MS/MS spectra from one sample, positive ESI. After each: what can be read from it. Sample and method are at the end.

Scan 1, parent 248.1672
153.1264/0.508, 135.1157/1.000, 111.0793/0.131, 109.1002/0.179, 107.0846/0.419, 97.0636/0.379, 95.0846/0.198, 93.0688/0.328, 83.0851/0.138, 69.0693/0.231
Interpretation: Ion formula C12H26NO2S+; adduct and structure open. Another ion of the same compound would help confirm this. RT = 4.3 min

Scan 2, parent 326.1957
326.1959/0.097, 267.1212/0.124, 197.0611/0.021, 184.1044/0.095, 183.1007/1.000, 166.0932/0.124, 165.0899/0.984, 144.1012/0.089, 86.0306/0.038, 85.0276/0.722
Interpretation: Peaks explained: 183.1007 C10H15O3+, 165.0899 C10H13O2+, 85.0276 C4H5O2+. acylcarnitine; CAR 10:3;O; C17H27NO5; [M+H]+. RT = 4.2 min

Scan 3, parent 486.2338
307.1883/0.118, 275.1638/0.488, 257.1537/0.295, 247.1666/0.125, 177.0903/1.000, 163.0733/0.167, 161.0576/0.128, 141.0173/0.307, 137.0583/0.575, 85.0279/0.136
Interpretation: Ion formula C23H36NO10+; adduct and structure open. RT = 4.3 min

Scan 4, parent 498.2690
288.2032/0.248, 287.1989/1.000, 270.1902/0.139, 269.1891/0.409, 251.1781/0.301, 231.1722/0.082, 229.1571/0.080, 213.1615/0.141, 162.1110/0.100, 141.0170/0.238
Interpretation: Ion C25H40NO9+, likely [M+NH4]+ of C25H36O9; structure open. RT = 4.2 min.
Chance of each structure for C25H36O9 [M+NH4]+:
11-Oxo-androsterone glucuronide, CC12CC(=O)C3C(CCC4CC(OC5OC(C(=O)O)C(O)C(O)C5O)CCC43C)C1CCC2=O, p=10%
other, p=90%

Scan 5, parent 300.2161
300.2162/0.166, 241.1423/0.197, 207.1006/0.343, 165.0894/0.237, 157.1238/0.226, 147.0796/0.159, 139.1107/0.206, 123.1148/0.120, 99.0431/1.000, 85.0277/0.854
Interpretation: Fragments: 241.1423 C13H21O4+, 165.0894 C10H13O2+, 147.0796 C10H11O+, 139.1107 C9H15O+, 99.0431 C5H7O2+, 85.0277 C4H5O2+. acylcarnitine; CAR 9:1; C16H29NO4; [M+H]+. RT = 4.2 min

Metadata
Source: Homo sapiens
Mass spectrometer: maXis
Material: urine
Treatment: storage in freezer for 3 months
Data set: Urine Storage Study 5.16.22
